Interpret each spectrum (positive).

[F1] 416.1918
mz=261.112 int=72.95
mz=275.128 int=55.66 "C16H19O4+ loss of C3H11NO5"
mz=289.107 int=71.53 "C16H17O5+ loss of C3H13NO4"
mz=303.123 int=59.72 "C17H19O5+ loss of C2H11NO4"
mz=303.159 int=52.25 "C18H23O4+ loss of CH7NO5"
mz=307.118 int=60.55 "C16H19O6+ loss of C3H11NO3"
mz=321.133 int=98.73 "C17H21O6+ loss of C2H9NO3"
mz=339.144 int=52.98 "C17H23O7+ loss of C2H7NO2"
mz=349.128 int=95.36 "C18H21O7+ loss of CH9NO2"
mz=349.165 int=51.32
mz=353.160 int=52.54 "C18H25O7+ loss of CH5NO2"
mz=363.180 int=52.59
mz=367.139 int=95.61 "C18H23O8+ loss of CH7NO"
mz=381.154 int=100.00 "C19H25O8+ loss of H2O + NH3"
What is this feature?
Ion C19H30NO9+, likely [M+NH4]+ of C19H26O9; structure open. Estimated probability 0.98. Retention time: 407 s.

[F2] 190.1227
mz=86.060 int=1.04
mz=91.054 int=29.61 "C7H7+ loss of C5H9NO"
mz=98.060 int=5.27 "C5H8NO+ loss of C7H8"
mz=105.070 int=0.67
mz=106.065 int=0.76
mz=112.076 int=0.88
mz=117.070 int=0.98
mz=129.070 int=4.94 "C10H9+ loss of C2H7NO"
mz=131.086 int=14.54 "C10H11+ loss of C2H5NO"
mz=145.101 int=7.94 "C11H13+ loss of CH3NO"
mz=155.086 int=6.92 "C12H11+ loss of H2O + NH3"
mz=172.112 int=1.03
mz=173.096 int=8.49 "C12H13O+ loss of NH3"
mz=190.123 int=100.00 "C12H16NO+ precursor"
Best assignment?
Composition C12H16NO+; not identified further. Estimated probability 1.00. Retention time: 409 s.

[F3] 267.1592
mz=99.044 int=44.68 "C5H7O2+ loss of C10H16O2"
mz=119.086 int=8.44 "C9H11+ loss of C6H12O4"
mz=123.081 int=8.37 "C8H11O+ loss of C7H12O3"
mz=147.081 int=10.30 "C10H11O+ loss of C5H12O3"
mz=151.076 int=100.00 "C9H11O2+ loss of C6H12O2"
mz=175.075 int=9.20
mz=189.091 int=8.20 "C12H13O2+ loss of C3H10O2"
mz=189.128 int=29.64 "C13H17O+ loss of C2H6O3"
mz=193.086 int=58.45 "C11H13O3+ loss of C4H10O"
mz=207.102 int=11.79 "C12H15O3+ loss of C3H8O"
mz=211.097 int=31.40 "C11H15O4+ loss of C4H8"
mz=235.096 int=12.55
mz=249.149 int=46.51 "C15H21O3+ loss of H2O"
mz=267.159 int=78.66 "C15H23O4+ precursor"
What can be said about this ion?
Composition C15H23O4+; not identified further. Estimated probability 1.00. Retention time: 409 s.

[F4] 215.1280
mz=95.086 int=17.02 "C7H11+ loss of C4H8O4"
mz=99.044 int=78.32 "C5H7O2+ loss of C6H12O2"
mz=109.101 int=21.47 "C8H13+ loss of C3H6O4"
mz=115.039 int=7.59 "C5H7O3+ loss of C6H12O"
mz=119.086 int=28.52 "C9H11+ loss of C2H8O4"
mz=137.096 int=84.18 "C9H13O+ loss of C2H6O3"
mz=139.075 int=16.21 "C8H11O2+ loss of C3H8O2"
mz=147.081 int=8.28 "C10H11O+ loss of CH8O3"
mz=155.107 int=28.25 "C9H15O2+ loss of C2H4O2"
mz=165.091 int=100.00 "C10H13O2+ loss of CH6O2"
mz=183.102 int=59.28 "C10H15O3+ loss of CH4O"
mz=197.117 int=7.36 "C11H17O3+ loss of H2O"
mz=201.112 int=10.99 "C10H17O4+ loss of CH2"
mz=215.128 int=7.83 "C11H19O4+ precursor"
Annotation?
Composition C11H19O4+; not identified further. Estimated probability 1.00. Retention time: 410 s.

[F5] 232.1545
mz=95.086 int=5.86 "C7H11+ loss of C4H11NO4"
mz=99.044 int=11.49 "C5H7O2+ loss of C6H15NO2"
mz=109.101 int=6.78 "C8H13+ loss of C3H9NO4"
mz=119.086 int=3.87
mz=137.096 int=25.83 "C9H13O+ loss of C2H9NO3"
mz=139.075 int=9.61 "C8H11O2+ loss of C3H11NO2"
mz=147.081 int=2.11
mz=155.107 int=12.13 "C9H15O2+ loss of C2H7NO2"
mz=165.091 int=100.00 "C10H13O2+ loss of CH9NO2"
mz=169.123 int=2.66
mz=183.102 int=20.67 "C10H15O3+ loss of CH7NO"
mz=197.117 int=12.06 "C11H17O3+ loss of H2O + NH3"
mz=201.112 int=12.56 "C10H17O4+ loss of CH5N"
mz=215.128 int=19.91 "C11H19O4+ loss of NH3"
Identity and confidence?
Composition C11H22NO4+; not identified further. Estimated probability 1.00. Retention time: 410 s.

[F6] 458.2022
mz=285.112 int=62.74
mz=303.123 int=62.16
mz=317.139 int=56.69 "C18H21O5+ loss of C3H11NO5"
mz=331.118 int=72.17 "C18H19O6+ loss of C3H13NO4"
mz=345.133 int=64.75 "C19H21O6+ loss of C2H11NO4"
mz=345.170 int=60.74 "C20H25O5+ loss of CH7NO5"
mz=349.128 int=52.54 "C18H21O7+ loss of C3H11NO3"
mz=363.144 int=100.00 "C19H23O7+ loss of C2H9NO3"
mz=373.165 int=54.54
mz=377.160 int=53.12 "C20H25O7+ loss of CH7NO3"
mz=391.138 int=83.30 "C20H23O8+ loss of CH9NO2"
mz=391.177 int=67.68
mz=409.145 int=96.00
mz=423.156 int=86.67
What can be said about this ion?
Ion C21H32NO10+, likely [M+NH4]+ of C21H28O10; structure open. Estimated probability 0.94. Retention time: 411 s.

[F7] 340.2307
mz=105.070 int=9.44 "C8H9+"
mz=133.065 int=18.21 "C9H9O+"
mz=134.073 int=8.62
mz=135.081 int=95.17 "C9H11O+"
mz=151.076 int=12.18 "C9H11O2+ loss of C10H23NS"
mz=165.037 int=27.44 "C9H9OS+ loss of C10H25NO"
mz=167.053 int=10.62 "C9H11OS+ loss of C10H23NO"
mz=179.053 int=10.33 "C10H11OS+ loss of C9H23NO"
mz=245.118 int=8.39
mz=277.164 int=31.42
mz=295.173 int=100.00 "C17H27O2S+ loss of C2H7N"
mz=305.139 int=14.43
mz=305.176 int=10.31
mz=323.150 int=15.71
What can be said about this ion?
Composition C19H34NO2S+; not identified further. Estimated probability 0.91. Retention time: 411 s.

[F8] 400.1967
mz=227.108 int=34.33
mz=245.117 int=44.51
mz=259.133 int=49.51 "C16H19O3+ loss of C3H11NO5"
mz=273.112 int=47.17 "C16H17O4+ loss of C3H13NO4"
mz=287.128 int=61.28 "C17H19O4+ loss of C2H11NO4"
mz=291.123 int=40.33 "C16H19O5+ loss of C3H11NO3"
mz=302.285 int=33.76
mz=305.139 int=76.66 "C17H21O5+ loss of C2H9NO3"
mz=319.154 int=38.96 "C18H23O5+ loss of CH7NO3"
mz=333.133 int=70.80 "C18H21O6+ loss of CH9NO2"
mz=337.165 int=45.39 "C18H25O6+ loss of CH5NO2"
mz=351.144 int=84.67 "C18H23O7+ loss of CH7NO"
mz=365.159 int=100.00 "C19H25O7+ loss of H2O + NH3"
mz=383.171 int=50.93 "C19H27O8+ loss of NH3"
Annotation?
Ion C19H30NO8+, likely [M+NH4]+ of C19H26O8; structure open. Estimated probability 0.99. Retention time: 412 s.

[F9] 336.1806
mz=199.112 int=10.11 "C14H15O+ loss of C4H11NO4"
mz=213.128 int=12.45 "C15H17O+ loss of C3H9NO4"
mz=237.109 int=6.03
mz=239.143 int=7.24 "C17H19O+ loss of CH7NO4"
mz=241.123 int=29.81 "C16H17O2+ loss of C2H9NO3"
mz=255.138 int=39.18 "C17H19O2+ loss of CH7NO3"
mz=257.154 int=5.50 "C17H21O2+ loss of CH5NO3"
mz=259.097 int=10.27 "C15H15O4+ loss of C3H11NO"
mz=259.133 int=19.25 "C16H19O3+ loss of C2H7NO2"
mz=273.149 int=8.89 "C17H21O3+ loss of CH5NO2"
mz=283.133 int=15.59 "C18H19O3+ loss of 2 H2O + NH3"
mz=301.144 int=100.00 "C18H21O4+ loss of H2O + NH3"
mz=319.154 int=91.55 "C18H23O5+ loss of NH3"
mz=336.182 int=6.63 "C18H26NO5+ precursor"
Which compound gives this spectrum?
Composition C18H26NO5+; not identified further. Estimated probability 1.00. Retention time: 413 s.

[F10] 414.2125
mz=259.133 int=39.97
mz=273.149 int=49.32 "C17H21O3+ loss of C3H11NO5"
mz=287.128 int=47.17 "C17H19O4+ loss of C3H13NO4"
mz=301.144 int=70.12 "C18H21O4+ loss of C2H11NO4"
mz=305.139 int=44.02 "C17H21O5+ loss of C3H11NO3"
mz=319.117 int=39.72 "C17H19O6+ loss of C3H13NO2"
mz=319.154 int=71.44 "C18H23O5+ loss of C2H9NO3"
mz=329.139 int=44.12 "C19H21O5+ loss of CH11NO3"
mz=333.170 int=50.39 "C19H25O5+ loss of CH7NO3"
mz=347.149 int=80.57 "C19H23O6+ loss of CH9NO2"
mz=361.165 int=56.59 "C20H25O6+ loss of 2 H2O + NH3"
mz=365.160 int=71.19 "C19H25O7+ loss of CH7NO"
mz=379.176 int=100.00 "C20H27O7+ loss of H2O + NH3"
mz=397.186 int=47.90 "C20H29O8+ loss of NH3"
Identity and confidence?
Ion C20H32NO8+, likely [M+NH4]+ of C20H28O8; structure open. Estimated probability 1.00. Retention time: 414 s.

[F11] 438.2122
mz=255.138 int=29.05 "C17H19O2+ loss of C5H13NO6"
mz=283.133 int=27.95
mz=297.149 int=37.74 "C19H21O3+ loss of C3H11NO5"
mz=325.143 int=37.65 "C20H21O4+ loss of C2H11NO4"
mz=343.154 int=52.20 "C20H23O5+ loss of C2H9NO3"
mz=357.170 int=45.24 "C21H25O5+ loss of CH7NO3"
mz=361.165 int=32.18 "C20H25O6+ loss of C2H7NO2"
mz=371.149 int=42.38 "C21H23O6+ loss of CH9NO2"
mz=375.181 int=51.76 "C21H27O6+ loss of CH5NO2"
mz=385.164 int=34.89 "C22H25O6+ loss of 2 H2O + NH3"
mz=385.202 int=28.69
mz=389.161 int=49.88 "C21H25O7+ loss of CH7NO"
mz=403.175 int=100.00 "C22H27O7+ loss of H2O + NH3"
mz=421.188 int=65.43
Identity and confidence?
Ion C22H32NO8+, likely [M+NH4]+ of C22H28O8; structure open. Estimated probability 0.99. Retention time: 418 s.

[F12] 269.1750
mz=97.065 int=36.74 "C6H9O+ loss of C9H16O3"
mz=107.086 int=51.95 "C8H11+ loss of C7H14O4"
mz=125.096 int=29.39 "C8H13O+ loss of C7H12O3"
mz=135.081 int=25.42 "C9H11O+ loss of C6H14O3"
mz=149.096 int=33.98 "C10H13O+ loss of C5H12O3"
mz=167.107 int=79.35 "C10H15O2+ loss of C5H10O2"
mz=177.091 int=27.20
mz=191.107 int=28.61 "C12H15O2+ loss of C3H10O2"
mz=193.123 int=41.06 "C12H17O2+ loss of C3H8O2"
mz=195.102 int=25.95 "C11H15O3+ loss of C4H10O"
mz=219.102 int=32.30
mz=237.113 int=26.93
mz=251.164 int=100.00 "C15H23O3+ loss of H2O"
mz=269.175 int=24.26 "C15H25O4+ precursor"
What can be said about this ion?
Composition C15H25O4+; not identified further. Estimated probability 1.00. Retention time: 420 s.

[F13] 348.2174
mz=91.054 int=9.28 "C7H7+"
mz=117.070 int=11.49 "C9H9+"
mz=120.081 int=14.28 "C8H10N+"
mz=121.065 int=19.07 "C8H9O+"
mz=143.086 int=100.00 "C11H11+"
mz=145.101 int=20.10 "C11H13+"
mz=157.101 int=10.88 "C12H13+ loss of C8H17NO4"
mz=160.112 int=28.86 "C11H14N+ loss of C9H16O4"
mz=174.128 int=9.94 "C12H16N+ loss of C8H14O4"
mz=202.123 int=9.70 "C13H16NO+ loss of C7H14O3"
mz=235.148 int=25.88 "C18H19+ loss of C2H11NO4"
mz=253.159 int=41.70 "C18H21O+ loss of C2H9NO3"
mz=270.185 int=16.69 "C18H24NO+ loss of C2H6O3"
mz=312.196 int=33.15 "C20H26NO2+ loss of 2 H2O"
Best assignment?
Composition C20H30NO4+; not identified further. Estimated probability 1.00. Retention time: 421 s.

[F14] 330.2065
mz=91.054 int=8.96 "C7H7+"
mz=117.070 int=10.30 "C9H9+"
mz=120.081 int=13.15 "C8H10N+"
mz=121.065 int=18.18 "C8H9O+"
mz=123.081 int=8.83 "C8H11O+"
mz=141.070 int=9.21 "C11H9+ loss of C9H19NO3"
mz=143.086 int=100.00 "C11H11+ loss of C9H17NO3"
mz=145.101 int=18.79 "C11H13+ loss of C9H15NO3"
mz=157.101 int=8.98 "C12H13+ loss of C8H15NO3"
mz=160.112 int=27.17 "C11H14N+ loss of C9H14O3"
mz=235.149 int=23.58
mz=253.159 int=36.99 "C18H21O+ loss of C2H7NO2"
mz=270.185 int=14.28 "C18H24NO+ loss of C2H4O2"
mz=312.196 int=24.30 "C20H26NO2+ loss of H2O"
What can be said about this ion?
Composition C20H28NO3+; not identified further. Estimated probability 1.00. Retention time: 423 s.

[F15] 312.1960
mz=120.081 int=11.61 "C8H10N+ loss of C12H16O2"
mz=121.065 int=23.55 "C8H9O+ loss of C12H17NO"
mz=143.086 int=100.00 "C11H11+ loss of C9H15NO2"
mz=145.101 int=22.55 "C11H13+ loss of C9H13NO2"
mz=157.101 int=16.13 "C12H13+ loss of C8H13NO2"
mz=160.112 int=20.90 "C11H14N+ loss of C9H12O2"
mz=217.123 int=11.39 "C14H17O2+ loss of C6H9N"
mz=235.151 int=21.18
mz=253.159 int=34.79 "C18H21O+ loss of C2H5NO"
mz=263.129 int=13.76
mz=270.185 int=17.63 "C18H24NO+ loss of C2H2O"
mz=277.145 int=17.40
mz=295.155 int=24.39
mz=312.197 int=20.42 "C20H26NO2+ precursor"
Identity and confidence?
Composition C20H26NO2+; not identified further. Another ion of the same compound would help confirm this. Estimated probability 0.97. Retention time: 423 s.

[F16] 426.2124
mz=271.134 int=38.99
mz=285.149 int=39.62 "C18H21O3+ loss of C3H11NO5"
mz=299.129 int=39.50 "C18H19O4+ loss of C3H13NO4"
mz=313.145 int=50.59 "C19H21O4+ loss of C2H11NO4"
mz=317.140 int=30.40 "C18H21O5+ loss of C3H11NO3"
mz=331.155 int=64.31 "C19H23O5+ loss of C2H9NO3"
mz=341.139 int=29.59 "C20H21O5+ loss of CH11NO3"
mz=345.171 int=47.07 "C20H25O5+ loss of CH7NO3"
mz=359.150 int=71.14 "C20H23O6+ loss of CH9NO2"
mz=363.182 int=41.04
mz=373.166 int=42.82 "C21H25O6+ loss of 2 H2O + NH3"
mz=377.162 int=70.36
mz=391.176 int=100.00 "C21H27O7+ loss of H2O + NH3"
mz=409.187 int=59.62 "C21H29O8+ loss of NH3"
Best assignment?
Ion C21H32NO8+, likely [M+NH4]+ of C21H28O8; structure open. Estimated probability 0.98. Retention time: 427 s.

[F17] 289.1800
mz=85.065 int=13.10 "C5H9O+"
mz=135.081 int=11.94 "C9H11O+ loss of C9H14O2"
mz=175.076 int=11.98 "C11H11O2+ loss of C7H14O"
mz=185.133 int=12.60 "C14H17+ loss of C4H8O3"
mz=187.112 int=15.30 "C13H15O+ loss of C5H10O2"
mz=189.128 int=16.04 "C13H17O+ loss of C5H8O2"
mz=205.123 int=13.55 "C13H17O2+ loss of C5H8O"
mz=213.128 int=24.91 "C15H17O+ loss of C3H8O2"
mz=219.138 int=14.93 "C14H19O2+ loss of C4H6O"
mz=229.159 int=25.27 "C16H21O+ loss of C2H4O2"
mz=231.138 int=88.28 "C15H19O2+ loss of C3H6O"
mz=247.169 int=11.19 "C16H23O2+ loss of C2H2O"
mz=271.169 int=37.74 "C18H23O2+ loss of H2O"
mz=289.180 int=100.00 "C18H25O3+ precursor"
Which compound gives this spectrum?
Composition C18H25O3+; not identified further. Estimated probability 1.00. Retention time: 427 s.

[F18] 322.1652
mz=87.044 int=9.00 "C4H7O2+"
mz=115.039 int=62.21 "C5H7O3+"
mz=117.070 int=43.48 "C9H9+"
mz=131.086 int=7.98 "C10H11+ loss of C7H13NO5"
mz=159.081 int=37.52 "C11H11O+ loss of C6H13NO4"
mz=176.107 int=100.00 "C11H14NO+ loss of C6H10O4"
mz=191.107 int=28.69 "C12H15O2+ loss of C5H9NO3"
mz=230.118 int=11.57 "C14H16NO2+ loss of C3H8O3"
mz=258.113 int=16.20 "C15H16NO3+ loss of C2H8O2"
mz=287.164 int=12.73
mz=290.139 int=36.87 "C16H20NO4+ loss of CH4O"
mz=305.139 int=13.37 "C17H21O5+ loss of NH3"
mz=305.175 int=17.53
mz=322.167 int=16.83 "C17H24NO5+ precursor"
What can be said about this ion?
Composition C17H24NO5+; not identified further. Estimated probability 0.99. Retention time: 427 s.

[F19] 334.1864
mz=105.070 int=3.22
mz=147.081 int=3.13
mz=149.096 int=3.62
mz=151.075 int=6.30 "C9H11O2+ loss of C6H17NO5"
mz=165.091 int=3.33
mz=175.076 int=2.96
mz=179.070 int=43.19 "C10H11O3+ loss of C5H17NO4"
mz=193.086 int=12.40
mz=207.102 int=4.74 "C12H15O3+ loss of C3H13NO4"
mz=221.081 int=19.81 "C12H13O4+ loss of C3H15NO3"
mz=225.112 int=42.04 "C12H17O4+ loss of C3H11NO3"
mz=239.092 int=13.51 "C12H15O5+ loss of C3H13NO2"
mz=253.107 int=100.00 "C13H17O5+ loss of C2H11NO2"
mz=285.133 int=10.78 "C14H21O6+ loss of CH7NO"
Identity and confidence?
Ion C15H28NO7+, likely [M+NH4]+ of C15H24O7; structure open. Estimated probability 0.97. Retention time: 428 s.

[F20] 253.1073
mz=105.070 int=26.93 "C8H9+ loss of C5H8O5"
mz=119.086 int=35.47 "C9H11+ loss of C4H6O5"
mz=133.101 int=27.86 "C10H13+ loss of C3H4O5"
mz=147.081 int=31.08 "C10H11O+ loss of C3H6O4"
mz=151.076 int=47.56 "C9H11O2+ loss of C4H6O3"
mz=161.096 int=40.67 "C11H13O+ loss of C2H4O4"
mz=165.091 int=28.32 "C10H13O2+ loss of C3H4O3"
mz=179.071 int=100.00 "C10H11O3+ loss of C3H6O2"
mz=179.107 int=34.11 "C11H15O2+ loss of C2H2O3"
mz=193.086 int=65.82 "C11H13O3+ loss of C2H4O2"
mz=193.123 int=33.57
mz=221.080 int=25.85 "C12H13O4+ loss of CH4O"
mz=221.117 int=39.16
mz=225.112 int=98.78 "C12H17O4+ loss of CO"
Which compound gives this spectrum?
Composition C13H17O5+; not identified further. Estimated probability 1.00. Retention time: 428 s.

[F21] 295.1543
mz=107.086 int=28.37 "C8H11+ loss of C8H12O5"
mz=125.096 int=20.87 "C8H13O+ loss of C8H10O4"
mz=131.086 int=24.15 "C10H11+ loss of C6H12O5"
mz=153.091 int=54.59 "C9H13O2+ loss of C7H10O3"
mz=175.112 int=26.42 "C12H15O+ loss of C4H8O4"
mz=177.091 int=100.00 "C11H13O2+ loss of C5H10O3"
mz=203.107 int=69.34 "C13H15O2+ loss of C3H8O3"
mz=205.086 int=70.85 "C12H13O3+ loss of C4H10O2"
mz=217.123 int=25.85 "C14H17O2+ loss of C2H6O3"
mz=221.117 int=64.60 "C13H17O3+ loss of C3H6O2"
mz=235.133 int=36.33 "C14H19O3+ loss of C2H4O2"
mz=237.112 int=54.93 "C13H17O4+ loss of C3H6O"
mz=263.128 int=21.34 "C15H19O4+ loss of CH4O"
mz=295.155 int=43.29 "C16H23O5+ precursor"
Best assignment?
Composition C16H23O5+; not identified further. Estimated probability 0.99. Retention time: 431 s.

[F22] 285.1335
mz=105.070 int=20.00 "C8H9+ loss of C6H12O6"
mz=119.086 int=22.44 "C9H11+ loss of C5H10O6"
mz=147.081 int=37.30 "C10H11O+ loss of C4H10O5"
mz=151.076 int=28.93 "C9H11O2+ loss of C5H10O4"
mz=165.091 int=28.10 "C10H13O2+ loss of C4H8O4"
mz=175.076 int=37.43 "C11H11O2+ loss of C3H10O4"
mz=179.071 int=83.89 "C10H11O3+ loss of C4H10O3"
mz=179.106 int=22.38 "C11H15O2+ loss of C3H6O4"
mz=193.086 int=56.59 "C11H13O3+ loss of C3H8O3"
mz=207.102 int=32.98 "C12H15O3+ loss of C2H6O3"
mz=221.081 int=40.75 "C12H13O4+ loss of C2H8O2"
mz=225.112 int=100.00 "C12H17O4+ loss of C2H4O2"
mz=239.091 int=20.24 "C12H15O5+ loss of C2H6O"
mz=253.107 int=78.66 "C13H17O5+ loss of CH4O"
Best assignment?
Ion C14H21O6+, likely [M+H]+ of C14H20O6; structure open. Estimated probability 0.97. Retention time: 432 s.

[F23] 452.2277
mz=311.164 int=39.62 "C20H23O3+ loss of C3H11NO5"
mz=329.175 int=29.30 "C20H25O4+ loss of C3H9NO4"
mz=339.160 int=37.30 "C21H23O4+ loss of C2H11NO4"
mz=343.154 int=27.44 "C20H23O5+ loss of C3H11NO3"
mz=357.170 int=51.27 "C21H25O5+ loss of C2H9NO3"
mz=371.186 int=42.82 "C22H27O5+ loss of CH7NO3"
mz=375.184 int=31.69
mz=385.166 int=44.24 "C22H25O6+ loss of CH9NO2"
mz=389.200 int=32.67
mz=399.178 int=45.97
mz=403.181 int=43.77
mz=417.192 int=100.00 "C23H29O7+ loss of H2O + NH3"
mz=435.159 int=27.29
mz=435.210 int=55.18
Annotation?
Ion C23H34NO8+, likely [M+NH4]+ of C23H30O8; structure open. Estimated probability 0.94. Retention time: 434 s.

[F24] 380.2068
mz=257.154 int=20.52 "C17H21O2+ loss of C3H9NO4"
mz=271.169 int=19.12 "C18H23O2+ loss of C2H7NO4"
mz=285.149 int=28.98 "C18H21O3+ loss of C2H9NO3"
mz=299.164 int=44.82 "C19H23O3+ loss of CH7NO3"
mz=303.159 int=22.50 "C18H23O4+ loss of C2H7NO2"
mz=313.144 int=18.98 "C19H21O4+ loss of CH9NO2"
mz=317.138 int=20.41 "C18H21O5+ loss of C2H9NO"
mz=317.175 int=44.53 "C19H25O4+ loss of CH5NO2"
mz=327.159 int=32.35 "C20H23O4+ loss of 2 H2O + NH3"
mz=331.154 int=33.54 "C19H23O5+ loss of CH7NO"
mz=345.170 int=100.00 "C20H25O5+ loss of H2O + NH3"
mz=363.143 int=25.61
mz=363.181 int=86.67 "C20H27O6+ loss of NH3"
mz=380.210 int=20.37 "C20H30NO6+ precursor"
Identity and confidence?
Ion C20H30NO6+, likely [M+NH4]+ of C20H26O6; structure open. Estimated probability 0.97. Retention time: 436 s.

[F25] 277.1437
mz=95.049 int=11.30 "C6H7O+ loss of C10H14O3"
mz=111.044 int=3.36 "C6H7O2+ loss of C10H14O2"
mz=122.036 int=2.25
mz=139.039 int=69.38 "C7H7O3+ loss of C9H14O"
mz=157.101 int=2.07
mz=171.117 int=2.82 "C13H15+ loss of C3H6O4"
mz=175.076 int=53.56 "C11H11O2+ loss of C5H10O2"
mz=189.128 int=19.32 "C13H17O+ loss of C3H4O3"
mz=217.085 int=2.85 "C13H13O3+ loss of C3H8O"
mz=217.122 int=4.13 "C14H17O2+ loss of C2H4O2"
mz=231.138 int=19.49 "C15H19O2+ loss of CH2O2"
mz=233.154 int=4.01 "C15H21O2+ loss of CO2"
mz=259.132 int=4.08 "C16H19O3+ loss of H2O"
mz=277.144 int=100.00 "C16H21O4+ precursor"
Annotation?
Composition C16H21O4+; not identified further. Estimated probability 1.00. Retention time: 437 s.

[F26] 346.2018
mz=81.070 int=19.98 "C6H9+"
mz=91.054 int=28.12 "C7H7+"
mz=120.081 int=17.15 "C8H10N+"
mz=131.086 int=28.17 "C10H11+"
mz=145.101 int=27.10 "C11H13+"
mz=155.086 int=39.50 "C12H11+ loss of C8H17NO4"
mz=173.096 int=15.61 "C12H13O+ loss of C8H15NO3"
mz=190.123 int=100.00 "C12H16NO+ loss of C8H12O3"
mz=223.149 int=51.27 "C17H19+ loss of C3H9NO4"
mz=251.145 int=21.72
mz=268.170 int=81.79 "C18H22NO+ loss of C2H6O3"
mz=269.155 int=23.90 "C18H21O2+ loss of C2H7NO2"
mz=286.180 int=14.50 "C18H24NO2+ loss of C2H4O2"
mz=328.191 int=53.81 "C20H26NO3+ loss of H2O"
Identity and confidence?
Composition C20H28NO4+; not identified further. Estimated probability 1.00. Retention time: 438 s.

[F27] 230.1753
mz=81.070 int=3.96
mz=93.070 int=5.54 "C7H9+ loss of C5H15NO3"
mz=95.086 int=3.59
mz=97.065 int=5.92 "C6H9O+ loss of C6H15NO2"
mz=107.086 int=6.62 "C8H11+ loss of C4H13NO3"
mz=121.101 int=3.19
mz=135.117 int=32.62 "C10H15+ loss of C2H9NO3"
mz=145.101 int=3.12
mz=152.144 int=17.64 "C10H18N+ loss of C2H6O3"
mz=153.128 int=21.33 "C10H17O+ loss of C2H7NO2"
mz=163.112 int=7.29 "C11H15O+ loss of CH9NO2"
mz=170.154 int=6.45 "C10H20NO+ loss of C2H4O2"
mz=180.138 int=13.55 "C11H18NO+ loss of CH6O2"
mz=198.149 int=100.00 "C11H20NO2+ loss of CH4O"
What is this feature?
Ion C12H24NO3+, likely [M+H]+ of C12H23NO3; structure open. Class: Fatty Acyls. Estimated probability 1.00. Retention time: 439 s.

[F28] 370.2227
mz=187.112 int=11.92 "C13H15O+ loss of C6H17NO5"
mz=205.123 int=13.33 "C13H17O2+ loss of C6H15NO4"
mz=215.107 int=13.12
mz=233.117 int=19.24
mz=251.128 int=10.68 "C14H19O4+ loss of C5H13NO2"
mz=275.128 int=15.25 "C16H19O4+ loss of C3H13NO2"
mz=293.138 int=11.08 "C16H21O5+ loss of C3H11NO"
mz=303.123 int=10.94
mz=307.154 int=14.81 "C17H23O5+ loss of C2H9NO"
mz=321.133 int=15.98
mz=335.148 int=18.77
mz=335.185 int=100.00 "C19H27O5+ loss of H2O + NH3"
mz=353.159 int=23.83
mz=353.197 int=16.03 "C19H29O6+ loss of NH3"
Which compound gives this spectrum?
Ion C19H32NO6+, likely [M+NH4]+ of C19H28O6; structure open. Estimated probability 0.97. Retention time: 440 s.

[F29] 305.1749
mz=109.065 int=5.62 "C7H9O+ loss of C11H16O3"
mz=149.096 int=5.75 "C10H13O+ loss of C8H12O3"
mz=173.096 int=100.00 "C12H13O+ loss of C6H12O3"
mz=191.107 int=7.42 "C12H15O2+ loss of C6H10O2"
mz=195.102 int=7.39 "C11H15O3+ loss of C7H10O"
mz=201.128 int=12.18 "C14H17O+ loss of C4H8O3"
mz=205.122 int=5.58 "C13H17O2+ loss of C5H8O2"
mz=227.143 int=9.86 "C16H19O+ loss of C2H6O3"
mz=229.123 int=8.27 "C15H17O2+ loss of C3H8O2"
mz=245.154 int=31.86 "C16H21O2+ loss of C2H4O2"
mz=247.133 int=8.50 "C15H19O3+ loss of C3H6O"
mz=273.087 int=12.78
mz=287.164 int=21.04 "C18H23O3+ loss of H2O"
mz=305.175 int=37.62 "C18H25O4+ precursor"
Annotation?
Composition C18H25O4+; not identified further. Estimated probability 1.00. Retention time: 440 s.

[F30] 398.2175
mz=143.107 int=50.24 "C8H15O2+"
mz=285.149 int=55.76 "C18H21O3+ loss of C2H11NO4"
mz=303.123 int=66.99 "C17H19O5+ loss of C3H13NO2"
mz=303.159 int=67.33 "C18H23O4+ loss of C2H9NO3"
mz=317.175 int=46.02 "C19H25O4+ loss of CH7NO3"
mz=331.154 int=64.84 "C19H23O5+ loss of CH9NO2"
mz=335.186 int=44.90 "C19H27O5+ loss of CH5NO2"
mz=345.170 int=54.30 "C20H25O5+ loss of 2 H2O + NH3"
mz=349.128 int=65.53
mz=349.166 int=62.99 "C19H25O6+ loss of CH7NO"
mz=363.143 int=51.46
mz=363.181 int=100.00 "C20H27O6+ loss of H2O + NH3"
mz=381.153 int=47.41
mz=381.191 int=63.13 "C20H29O7+ loss of NH3"
What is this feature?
Ion C20H32NO7+, likely [M+NH4]+ of C20H28O7; structure open. Estimated probability 0.99. Retention time: 440 s.

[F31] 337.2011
mz=97.029 int=32.79 "C5H5O2+"
mz=107.086 int=7.15 "C8H11+"
mz=129.055 int=5.21 "C6H9O3+"
mz=151.076 int=33.94 "C9H11O2+ loss of C10H18O3"
mz=161.096 int=5.35 "C11H13O+ loss of C8H16O4"
mz=175.112 int=7.31 "C12H15O+ loss of C7H14O4"
mz=189.127 int=11.32 "C13H17O+ loss of C6H12O4"
mz=191.143 int=5.10 "C13H19O+ loss of C6H10O4"
mz=207.138 int=16.49 "C13H19O2+ loss of C6H10O3"
mz=217.123 int=7.12 "C14H17O2+ loss of C5H12O3"
mz=235.133 int=100.00 "C14H19O3+ loss of C5H10O2"
mz=305.175 int=8.61 "C18H25O4+ loss of CH4O"
mz=319.191 int=4.83 "C19H27O4+ loss of H2O"
mz=337.201 int=86.72 "C19H29O5+ precursor"
What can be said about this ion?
Composition C19H29O5+; not identified further. Estimated probability 1.00. Retention time: 441 s.

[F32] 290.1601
mz=93.070 int=6.08 "C7H9+ loss of C6H15NO6"
mz=107.049 int=3.18
mz=121.065 int=18.36 "C8H9O+ loss of C5H15NO5"
mz=139.075 int=2.87
mz=149.060 int=18.25 "C9H9O2+ loss of C4H15NO4"
mz=153.091 int=3.92
mz=163.076 int=8.84 "C10H11O2+ loss of C3H13NO4"
mz=167.070 int=5.68
mz=177.055 int=3.18
mz=181.086 int=85.45 "C10H13O3+ loss of C3H11NO3"
mz=209.081 int=100.00 "C11H13O4+ loss of C2H11NO2"
mz=213.112 int=3.80
mz=241.107 int=13.16 "C12H17O5+ loss of CH7NO"
mz=273.134 int=6.16 "C13H21O6+ loss of NH3"
What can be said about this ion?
Ion C13H24NO6+, likely [M+NH4]+ of C13H20O6; structure open. Estimated probability 0.99. Retention time: 442 s.
Structure candidates for C13H20O6 [M+NH4]+, most likely first: trimethyl hept-4-ene-1,1,7-tricarboxylate, COC(=O)CCC=CCCC(C(=O)OC)C(=O)OC, p=11%; C=C(C(=O)OC)C(CCCCC(=O)OC)C(=O)OC (in silico), p=3%; none of these, p=86%

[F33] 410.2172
mz=269.154 int=32.96 "C18H21O2+ loss of C3H11NO5"
mz=297.149 int=44.04 "C19H21O3+ loss of C2H11NO4"
mz=315.123 int=32.62 "C18H19O5+ loss of C3H13NO2"
mz=315.159 int=57.37 "C19H23O4+ loss of C2H9NO3"
mz=329.174 int=42.60 "C20H25O4+ loss of CH7NO3"
mz=343.154 int=53.91 "C20H23O5+ loss of CH9NO2"
mz=347.186 int=36.96 "C20H27O5+ loss of CH5NO2"
mz=357.170 int=43.73 "C21H25O5+ loss of 2 H2O + NH3"
mz=361.127 int=32.91
mz=361.165 int=47.27 "C20H25O6+ loss of CH7NO"
mz=375.142 int=32.40
mz=375.181 int=100.00 "C21H27O6+ loss of H2O + NH3"
mz=393.152 int=39.28
mz=393.192 int=77.00 "C21H29O7+ loss of NH3"
What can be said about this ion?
Ion C21H32NO7+, likely [M+NH4]+ of C21H28O7; structure open. Estimated probability 0.98. Retention time: 443 s.

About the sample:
Source given for the study: Ocean Environmental Samples
MS platform: Q Exactive
Sample: method: Q Exactive LC-MS
Title: 220420 PlumesBlooms EnvMetabOrbi
